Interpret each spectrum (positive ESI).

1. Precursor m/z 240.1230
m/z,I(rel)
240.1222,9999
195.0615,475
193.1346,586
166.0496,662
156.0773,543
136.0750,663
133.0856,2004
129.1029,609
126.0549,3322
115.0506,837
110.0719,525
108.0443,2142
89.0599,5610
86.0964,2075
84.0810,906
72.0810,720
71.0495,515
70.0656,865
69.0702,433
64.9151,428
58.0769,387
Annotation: Fragment formulas: 126.0549 C6H8NO2+, 108.0443 C6H6NO+, 89.0599 C4H9O2+. Composition C12H18NO4+; not identified further. Confidence 0.96. Observed at 1.2 min.

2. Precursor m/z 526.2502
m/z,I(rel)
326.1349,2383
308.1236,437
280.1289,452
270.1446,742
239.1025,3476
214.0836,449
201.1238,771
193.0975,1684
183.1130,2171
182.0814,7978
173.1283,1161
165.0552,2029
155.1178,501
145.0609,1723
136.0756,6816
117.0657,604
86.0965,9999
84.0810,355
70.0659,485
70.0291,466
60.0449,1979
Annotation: C23H36N5O9+; most likely C23H35N5O9 as [M+H]+. No structure assigned. Likely class: Polypeptides. Confidence 0.94. Observed at 1.3 min.
Structure candidates for C23H35N5O9 [M+H]+, most likely first: CC(C)CC(N)C(=O)NC(CO)C(=O)NC(CO)C(=O)NCC(=O)NC(Cc1ccc(O)cc1)C(=O)O (in silico) (21%); not listed (79%)

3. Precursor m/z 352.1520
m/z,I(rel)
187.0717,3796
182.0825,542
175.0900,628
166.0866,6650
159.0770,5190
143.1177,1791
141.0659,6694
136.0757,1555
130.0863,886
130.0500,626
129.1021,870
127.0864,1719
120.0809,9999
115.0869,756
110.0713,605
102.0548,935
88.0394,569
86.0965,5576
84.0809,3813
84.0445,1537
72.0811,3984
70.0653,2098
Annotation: Composition C16H27KNO5+; not identified further. This ion alone may not settle the call. Confidence 0.91. Observed at 1.3 min.

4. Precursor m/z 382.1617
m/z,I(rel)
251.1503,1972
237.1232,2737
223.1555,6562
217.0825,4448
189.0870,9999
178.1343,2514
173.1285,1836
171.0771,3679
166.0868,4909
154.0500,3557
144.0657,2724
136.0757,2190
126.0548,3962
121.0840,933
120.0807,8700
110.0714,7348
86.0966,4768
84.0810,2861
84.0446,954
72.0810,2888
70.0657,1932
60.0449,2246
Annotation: C17H24N3O7+; most likely C17H23N3O7 as [M+H]+. No structure assigned. Confidence 0.96. Observed at 1.3 min.
Structure candidates for C17H23N3O7 [M+H]+, most likely first: Asp-Thr-Phe, CC(O)C(NC(=O)C(N)CC(=O)O)C(=O)NC(Cc1ccccc1)C(=O)O (9%); Ser-Glu-Phe, NC(CO)C(=O)NC(CCC(=O)O)C(=O)NC(Cc1ccccc1)C(=O)O (7%); Glu-Ser-Phe, NC(CCC(=O)O)C(=O)NC(CO)C(=O)NC(Cc1ccccc1)C(=O)O (4%); not listed (80%)

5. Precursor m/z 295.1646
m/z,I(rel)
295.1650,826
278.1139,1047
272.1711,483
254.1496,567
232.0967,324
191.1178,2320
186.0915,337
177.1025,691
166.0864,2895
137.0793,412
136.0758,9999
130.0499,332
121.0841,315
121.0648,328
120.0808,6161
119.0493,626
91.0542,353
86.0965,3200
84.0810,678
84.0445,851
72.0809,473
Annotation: Marker ions: 136.0758 tyrosine immonium, 120.0808 phenylalanine immonium, 86.0965 leucine/isoleucine immonium. [M+H]+ of C15H22N2O4. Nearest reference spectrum H-Tyr-Leu-OH, CC(C)CC(NC(=O)C(N)Cc1ccc(O)cc1)C(=O)O; the fit is partial, so an isomer is as likely. Belongs to Organic acids and derivatives / Carboxylic acids and derivatives. Observed at 1.3 min.

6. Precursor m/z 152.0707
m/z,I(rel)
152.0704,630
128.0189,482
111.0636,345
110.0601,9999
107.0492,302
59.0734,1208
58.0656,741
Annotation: Composition C8H10NO2+; not identified further. Confidence 1.00. Observed at 1.4 min.

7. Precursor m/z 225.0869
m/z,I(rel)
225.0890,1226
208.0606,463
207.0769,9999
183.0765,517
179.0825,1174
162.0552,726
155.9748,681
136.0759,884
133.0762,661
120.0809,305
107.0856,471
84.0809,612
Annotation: Main product ions: 207.0769 C10H11N2O3+, 179.0825 C9H11N2O2+, 136.0759 C8H10NO+. C10H13N2O4+; most likely C10H12N2O4 as [M+H]+. No structure assigned. Confidence 0.71. Observed at 1.4 min.

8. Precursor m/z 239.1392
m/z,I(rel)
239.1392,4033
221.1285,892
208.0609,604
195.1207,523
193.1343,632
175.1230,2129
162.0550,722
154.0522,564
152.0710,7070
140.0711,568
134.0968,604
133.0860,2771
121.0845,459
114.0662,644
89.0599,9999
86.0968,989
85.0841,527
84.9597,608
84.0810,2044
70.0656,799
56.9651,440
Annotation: Ion formula probably C12H19N2O3+. Confidence 0.73. Observed at 1.5 min.

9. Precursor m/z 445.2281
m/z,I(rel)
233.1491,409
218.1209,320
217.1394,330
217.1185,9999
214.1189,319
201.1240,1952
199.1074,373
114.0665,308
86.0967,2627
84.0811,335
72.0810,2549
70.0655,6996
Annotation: C19H33N4O8+; most likely C19H32N4O8 as [M+H]+. No structure assigned. Likely class: Polypeptides. Confidence 0.99. Observed at 1.7 min.

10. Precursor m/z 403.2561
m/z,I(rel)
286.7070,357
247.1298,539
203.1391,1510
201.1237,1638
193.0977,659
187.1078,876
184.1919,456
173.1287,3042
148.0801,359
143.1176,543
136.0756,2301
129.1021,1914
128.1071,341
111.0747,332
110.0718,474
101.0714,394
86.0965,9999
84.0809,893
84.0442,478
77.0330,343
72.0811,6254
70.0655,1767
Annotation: Main product ions: 173.1287 C8H17N2O2+, 136.0756 C8H10NO+, 86.0965 C5H12N+, 72.0811 C4H10N+. C18H35N4O6+; most likely C18H34N4O6 as [M+H]+. No structure assigned. Confidence 0.90. Observed at 1.7 min.

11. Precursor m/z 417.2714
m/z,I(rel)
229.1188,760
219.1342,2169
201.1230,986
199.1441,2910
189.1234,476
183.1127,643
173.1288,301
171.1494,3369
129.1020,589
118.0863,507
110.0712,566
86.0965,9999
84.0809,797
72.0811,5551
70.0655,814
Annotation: C19H37N4O6+; most likely C19H36N4O6 as [M+H]+. No structure assigned. Confidence 0.98. Observed at 1.8 min.
Structure candidates for C19H36N4O6 [M+H]+, most likely first: CCC(C)C(NC(=O)C(NC(=O)C(N)C(C)C)C(C)C)C(=O)NC(CO)C(=O)O (in silico) (8%); CC(C)CC(NC(=O)C(NC(=O)C(N)C(C)C)C(C)C)C(=O)NC(CO)C(=O)O (in silico) (3%); not listed (89%)

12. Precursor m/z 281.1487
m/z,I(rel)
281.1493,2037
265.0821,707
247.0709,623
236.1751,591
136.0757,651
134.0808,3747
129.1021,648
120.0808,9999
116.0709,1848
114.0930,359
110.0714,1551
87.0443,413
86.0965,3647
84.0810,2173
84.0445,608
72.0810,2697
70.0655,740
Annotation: Assigned ions: 134.0808 C5H12NO3+, 120.0808 C8H10N+, 116.0709 C5H10NO2+, 86.0965 C5H12N+, 84.0810 C5H10N+, 72.0810 C4H10N+. C14H21N2O4+; most likely C14H20N2O4 as [M+H]+. No structure assigned. Likely class: Carboxylic acids and derivatives. Confidence 0.92. Observed at 1.8 min.
Structure candidates for C14H20N2O4 [M+H]+, most likely first: COC(=O)C(NC(=O)C(N)Cc1ccccc1)C(C)O (in silico) (21%); not listed (79%)

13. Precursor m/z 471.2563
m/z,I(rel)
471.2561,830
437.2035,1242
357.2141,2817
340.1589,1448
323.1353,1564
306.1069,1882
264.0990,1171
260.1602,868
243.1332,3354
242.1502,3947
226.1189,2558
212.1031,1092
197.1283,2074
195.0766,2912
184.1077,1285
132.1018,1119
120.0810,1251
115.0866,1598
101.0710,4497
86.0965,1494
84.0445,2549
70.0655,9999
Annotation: Fragment formulas: 101.0710 C4H9N2O+, 70.0655 C4H8N+. C20H35N6O7+; most likely C20H34N6O7 as [M+H]+. No structure assigned. Confidence 1.00. Observed at 1.9 min.
Structure candidates for C20H34N6O7 [M+H]+, most likely first: CC(C)CC(NC(=O)C(CCC(N)=O)NC(=O)C1CCCN1C(=O)C(N)CC(N)=O)C(=O)O (in silico) (9%); CCC(C)C(NC(=O)C(CCC(N)=O)NC(=O)C1CCCN1C(=O)C(N)CC(N)=O)C(=O)O (in silico) (4%); not listed (87%)

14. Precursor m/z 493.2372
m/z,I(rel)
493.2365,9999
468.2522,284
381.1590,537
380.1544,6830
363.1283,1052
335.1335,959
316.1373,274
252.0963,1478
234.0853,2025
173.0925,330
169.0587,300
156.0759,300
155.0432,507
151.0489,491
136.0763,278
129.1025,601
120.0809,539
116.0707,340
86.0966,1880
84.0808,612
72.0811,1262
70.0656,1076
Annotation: C20H34N6NaO7+; most likely C20H34N6O7 as [M+Na]+. No structure assigned. Confidence 0.93. Observed at 1.9 min.
Structure candidates for C20H34N6O7 [M+Na]+, most likely first: CCC(C)C(NC(=O)C(CCC(N)=O)NC(=O)C1CCCN1C(=O)C(N)CC(N)=O)C(=O)O (in silico) (10%); not listed (90%)

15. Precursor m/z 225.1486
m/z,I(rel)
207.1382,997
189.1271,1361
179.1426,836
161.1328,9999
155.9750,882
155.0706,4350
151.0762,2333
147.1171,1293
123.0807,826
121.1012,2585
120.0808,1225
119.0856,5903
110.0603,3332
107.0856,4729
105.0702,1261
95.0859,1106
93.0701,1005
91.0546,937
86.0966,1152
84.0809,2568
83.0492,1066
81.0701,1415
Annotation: Formula only (level 4): ion C13H21O3+; adduct uncertain. Observed at 1.9 min.

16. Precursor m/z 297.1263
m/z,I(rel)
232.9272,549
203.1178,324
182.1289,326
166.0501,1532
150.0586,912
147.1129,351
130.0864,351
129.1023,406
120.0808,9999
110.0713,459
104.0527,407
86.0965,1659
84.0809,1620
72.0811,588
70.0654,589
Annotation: Fragments: 150.0586 C5H12NO2S+, 120.0808 C8H10N+, 86.0965 C5H12N+, 84.0809 C5H10N+. Level 3: C14H20N2O3S | [M+H]+ | H-Phe-Met-OH or isomer | c1ccccc1CC(N)C(=O)NC(CCSC)C(=O)O. Class: Organic acids and derivatives / Carboxylic acids and derivatives. Observed at 2.1 min.

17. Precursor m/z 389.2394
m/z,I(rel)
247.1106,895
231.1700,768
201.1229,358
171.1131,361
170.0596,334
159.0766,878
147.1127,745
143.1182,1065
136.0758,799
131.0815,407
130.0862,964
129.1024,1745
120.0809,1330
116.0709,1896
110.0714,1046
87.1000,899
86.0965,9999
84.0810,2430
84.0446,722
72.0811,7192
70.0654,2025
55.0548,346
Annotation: Main product ions: 129.1024 C6H13N2O+, 116.0709 C5H10NO2+, 86.0965 C5H12N+, 84.0810 C5H10N+, 72.0811 C4H10N+, 70.0654 C4H8N+. C17H33N4O6+; most likely C17H32N4O6 as [M+H]+. No structure assigned. Confidence 0.94. Observed at 2.2 min.

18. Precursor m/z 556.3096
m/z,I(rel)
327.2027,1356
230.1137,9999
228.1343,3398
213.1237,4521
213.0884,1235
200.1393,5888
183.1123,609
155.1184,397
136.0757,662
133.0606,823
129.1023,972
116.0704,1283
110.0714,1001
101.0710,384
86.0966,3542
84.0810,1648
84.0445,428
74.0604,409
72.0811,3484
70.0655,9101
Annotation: C24H42N7O8+; most likely C24H41N7O8 as [M+H]+. No structure assigned. Confidence 0.98. Observed at 2.2 min.

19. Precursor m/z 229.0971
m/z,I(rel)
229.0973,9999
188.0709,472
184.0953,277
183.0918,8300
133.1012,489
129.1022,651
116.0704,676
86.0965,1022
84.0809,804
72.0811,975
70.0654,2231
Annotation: Assigned ions: 188.0709 C11H10NO2+, 183.0918 C12H11N2+, 133.1012 C10H13+, 70.0654 C4H8N+. Ion formula probably C13H13N2O2+. Confidence 0.76. Observed at 2.2 min.
Structure candidates for C13H12N2O2 [M+H]+, most likely first: CC1=NC(C(=O)O)Cc2c1[nH]c1ccccc21 (32%); not listed (68%)

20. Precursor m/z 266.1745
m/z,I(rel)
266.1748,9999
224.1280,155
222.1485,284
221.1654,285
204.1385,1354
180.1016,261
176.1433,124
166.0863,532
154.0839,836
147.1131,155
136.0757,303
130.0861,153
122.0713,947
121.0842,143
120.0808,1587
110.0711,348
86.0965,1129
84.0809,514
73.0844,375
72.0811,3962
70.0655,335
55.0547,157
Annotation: Composition C15H24NO3+; not identified further. Likely class: Carboxylic acids and derivatives. Confidence 0.98. Observed at 2.3 min.
Structure candidates for C15H23NO3 [M+H]+, most likely first: oxprenolol, C=CCOc1ccccc1OCC(O)CNC(C)C (21%); not listed (79%)
